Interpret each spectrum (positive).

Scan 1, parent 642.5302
55.0549	4
56.0502	5	C3H6N+
57.0706	4	C4H9+
67.0548	6	C5H7+
69.0705	6	C5H9+
71.0862	3
81.0705	11	C6H9+
83.0861	9	C6H11+
84.0449	100	C4H6NO+
85.0290	4
86.0605	4	C4H8NO+
95.0860	16	C7H11+
97.1016	9	C7H13+
98.0605	12	C5H8NO+
102.0554	82	C4H8NO2+
109.1015	13	C8H13+
111.1172	3
114.0553	22	C5H8NO2+
116.0710	8	C5H10NO2+
123.1171	6	C9H15+
128.0708	4	C6H10NO2+
132.0656	9	C5H10NO3+
137.1328	2
248.2377	7	C17H30N+
249.2224	3
253.2535	3
280.2638	2
290.2474	4
298.2744	4
308.2581	25
309.2432	4	C19H33O3+
326.2688	29
344.2794	9
362.2913	3
606.5099	8	C37H68NO5+
624.5206	8	C37H70NO6+
Identity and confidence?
Ion formula probably C37H72NO7+. RT 869 s.

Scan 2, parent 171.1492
55.0550	9	C4H7+
72.0450	83	C3H6NO+
83.0861	27	C6H11+
89.0715	100	C3H9N2O+
171.1494	85	precursor
Identity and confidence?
Likely formula C9H18N2O ([M+H]+, ion C9H19N2O+). RT 869 s.
Chance of each structure for C9H18N2O [M+H]+: 3-Cyclohexyl-1,1-dimethylurea, CN(C)C(=O)NC1CCCCC1: 0.28; none of these: 0.72

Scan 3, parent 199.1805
55.0551	2
69.0703	3
72.0450	7	C3H6NO+
74.0970	100	C4H12N+
83.0859	6	C6H11+
100.0761	30	C5H10NO+
199.1803	25	precursor
What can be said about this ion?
Likely formula C11H22N2O ([M+H]+, ion C11H23N2O+). Class: Organic carbonic acids and derivatives. RT 870 s.
Chance of each structure for C11H22N2O [M+H]+: 3-cyclohexyl-1,1-diethylurea, CCN(CC)C(=O)NC1CCCCC1: 0.20; none of these: 0.80

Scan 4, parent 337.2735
55.0549	32	C4H7+
57.0342	31	C3H5O+
57.0705	12	C4H9+
67.0549	72	C5H7+
69.0705	65	C5H9+
71.0860	6	C5H11+
79.0549	22	C6H7+
81.0705	100	C6H9+
83.0861	42	C6H11+
91.0546	14	C7H7+
93.0704	24	C7H9+
95.0860	90	C7H11+
97.0653	7	C6H9O+
97.1018	21	C7H13+
105.0701	11	C8H9+
107.0860	17	C8H11+
109.1015	46	C8H13+
111.0804	5	C7H11O+
111.1171	6	C8H15+
119.0854	13	C9H11+
121.1013	18	C9H13+
123.1169	20	C9H15+
133.1014	17	C10H13+
135.1169	11	C10H15+
137.1325	9	C10H17+
147.1172	12	C11H15+
149.1326	9	C11H17+
161.1327	10	C12H17+
163.1478	6	C12H19+
175.1474	8
189.1636	4
216.9211	17
245.2265	5	C18H29+
263.2375	13	C18H31O+
303.3172	4
337.2731	55	precursor
What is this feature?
[M+H-H2O]+ of MG 18:2, C21H38O4. RT 873 s.

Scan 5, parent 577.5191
55.0549	36	C4H7+
57.0706	85	C4H9+
67.0549	47	C5H7+
68.9131	5
69.0705	61	C5H9+
71.0493	5	C4H7O+
71.0861	68	C5H11+
79.0545	6	C6H7+
81.0705	70	C6H9+
83.0860	69	C6H11+
85.0658	6	C5H9O+
85.1018	46	C6H13+
93.0704	15	C7H9+
95.0859	100	C7H11+
97.1016	35	C7H13+
107.0856	7	C8H11+
109.1015	50	C8H13+
111.1168	7	C8H15+
121.1015	22	C9H13+
123.1164	12	C9H15+
135.1170	16	C10H15+
137.1321	6	C10H17+
149.1326	12	C11H17+
164.9730	5
239.2367	8	C16H31O+
265.2533	10	C18H33O+
472.0222	5
531.0228	6
549.8958	6
577.5177	45	precursor
Which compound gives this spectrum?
Ion formula C37H69O4+; adduct and structure open. Class: Glycerolipids. RT 874 s.

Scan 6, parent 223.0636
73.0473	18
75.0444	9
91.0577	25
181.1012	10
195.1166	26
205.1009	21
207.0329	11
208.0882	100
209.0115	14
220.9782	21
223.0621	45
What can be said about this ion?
No confident match or formula. RT 875 s.

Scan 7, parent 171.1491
55.0550	9	C4H7+
72.0450	81	C3H6NO+
83.0860	25	C6H11+
89.0714	100	C3H9N2O+
143.0850	3
171.1492	84	precursor
What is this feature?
Likely formula C9H18N2O ([M+H]+, ion C9H19N2O+). RT 876 s.
Chance of each structure for C9H18N2O [M+H]+: 3-Cyclohexyl-1,1-dimethylurea, CN(C)C(=O)NC1CCCCC1: 0.28; none of these: 0.72

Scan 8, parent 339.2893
55.0549	54	C4H7+
57.0342	40	C3H5O+
57.0706	41	C4H9+
67.0549	41	C5H7+
69.0705	100	C5H9+
71.0497	4	C4H7O+
71.0861	23	C5H11+
79.0547	12	C6H7+
81.0704	56	C6H9+
83.0861	83	C6H11+
85.0654	5	C5H9O+
85.1017	13	C6H13+
93.0703	21	C7H9+
95.0861	72	C7H11+
97.0653	15	C6H9O+
97.1016	53	C7H13+
99.0807	4
107.0858	15	C8H11+
109.1015	31	C8H13+
111.0805	8	C7H11O+
111.1170	17	C8H15+
121.1014	34	C9H13+
123.1169	10	C9H15+
125.0961	6	C8H13O+
135.1170	28	C10H15+
139.1114	4	C9H15O+
149.1326	13	C11H17+
151.1483	3
163.1481	8	C12H19+
165.1638	4	C12H21+
177.1634	5	C13H21+
216.9489	8
247.2412	9
265.2535	12	C18H33O+
303.3415	4
339.2893	72	precursor
Identity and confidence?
Ion formula C21H39O3+; adduct and structure open. Class: Glycerolipids. RT 879 s.

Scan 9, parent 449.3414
55.0549	15	C4H7+
57.0706	29	C4H9+
69.0706	40	C5H9+
71.0861	19	C5H11+
81.0705	12	C6H9+
83.0861	33	C6H11+
93.0702	9	C7H9+
95.0857	12	C7H11+
97.1020	24	C7H13+
109.1017	9	C8H13+
111.1173	9	C8H15+
133.0284	8	C8H5O2+
147.0440	7	C9H7O2+
161.0599	8	C10H9O2+
171.0806	25	C12H11O+
185.0960	8	C13H13O+
187.0755	100	C12H11O2+
197.0956	20
199.0755	12	C13H11O2+
209.0958	7	C15H13O+
211.0747	13
211.1122	17	C15H15O+
213.0910	15	C14H13O2+
216.8528	10
216.8786	19
221.0960	8	C16H13O+
223.1127	7	C16H15O+
225.0912	14	C15H13O2+
225.1273	11	C16H17O+
227.1065	12	C15H15O2+
235.1112	12
238.0982	11
239.1059	7
241.1220	7	C16H17O2+
253.1222	25	C17H17O2+
303.3336	9
Best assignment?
Ion formula C31H45O2+; adduct and structure open. Class: Prenol lipids. RT 880 s.

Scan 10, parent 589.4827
55.0550	25	C4H7+
57.0343	13	C3H5O+
57.0706	17	C4H9+
67.0549	69	C5H7+
69.0705	47	C5H9+
71.0862	7	C5H11+
79.0548	25	C6H7+
81.0704	100	C6H9+
83.0861	36	C6H11+
91.0548	12	C7H7+
93.0704	40	C7H9+
95.0860	89	C7H11+
97.1017	26	C7H13+
105.0702	17	C8H9+
107.0860	38	C8H11+
109.1015	52	C8H13+
119.0857	17	C9H11+
121.1014	43	C9H13+
123.1170	27	C9H15+
131.0853	16	C10H11+
133.1011	18	C10H13+
135.1170	39	C10H15+
137.1328	13	C10H17+
145.1014	14	C11H13+
147.1168	16	C11H15+
149.1322	20	C11H17+
159.1166	12	C12H15+
161.1325	9	C12H17+
163.1481	11	C12H19+
173.1324	12	C13H17+
175.1479	8	C13H19+
261.2216	25	C18H29O+
311.2583	34	C19H35O3+
335.2584	18	C21H35O3+
571.4725	14	C37H63O4+
589.4847	25	precursor
Best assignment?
Ion formula probably C37H65O5+. RT 880 s.

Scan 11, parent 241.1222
81.0703	3	C6H9+
129.0694	3	C10H9+
131.0496	3	C9H7O+
133.0284	3	C8H5O2+
143.0853	4	C11H11+
147.0439	5	C9H7O2+
155.0861	6	C12H11+
157.0649	16	C11H9O+
159.0441	5	C10H7O2+
161.0596	3	C10H9O2+
167.0853	3	C13H11+
171.0806	19	C12H11O+
171.1171	2	C13H15+
173.0599	2	C11H9O2+
181.0647	4	C13H9O+
181.1011	11	C14H13+
183.0803	10	C13H11O+
185.0600	5	C12H9O2+
185.0957	5	C13H13O+
195.1169	15	C15H15+
197.0964	8	C14H13O+
198.0674	4
199.0757	22	C13H11O2+
199.1111	14
205.1011	7	C16H13+
208.0882	18	C15H12O+•
211.0749	2	C14H11O2+
212.0830	5	C14H12O2+•
213.0909	23	C14H13O2+
213.1280	3	C15H17O+
217.0827	3
217.1082	6
223.1116	48	C16H15O+
226.0989	37	C15H14O2+•
226.1234	2
241.1222	100	precursor
Annotation?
Ion formula C16H17O2+; adduct and structure open. RT 881 s.

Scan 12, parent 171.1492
55.0549	8	C4H7+
72.0450	81	C3H6NO+
83.0861	26	C6H11+
89.0714	100	C3H9N2O+
171.1493	82	precursor
Annotation?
Likely formula C9H18N2O ([M+H]+, ion C9H19N2O+). RT 882 s.
Chance of each structure for C9H18N2O [M+H]+: 3-Cyclohexyl-1,1-dimethylurea, CN(C)C(=O)NC1CCCCC1: 0.28; none of these: 0.72

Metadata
Organism or sample type: Phormidium molle SAG 26.99
Instrument: Q Exactive HF
Preparation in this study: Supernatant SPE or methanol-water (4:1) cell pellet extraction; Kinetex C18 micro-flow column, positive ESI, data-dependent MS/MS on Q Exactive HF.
Material: cell pellet
Extract: methanol-water (4:1)
Method: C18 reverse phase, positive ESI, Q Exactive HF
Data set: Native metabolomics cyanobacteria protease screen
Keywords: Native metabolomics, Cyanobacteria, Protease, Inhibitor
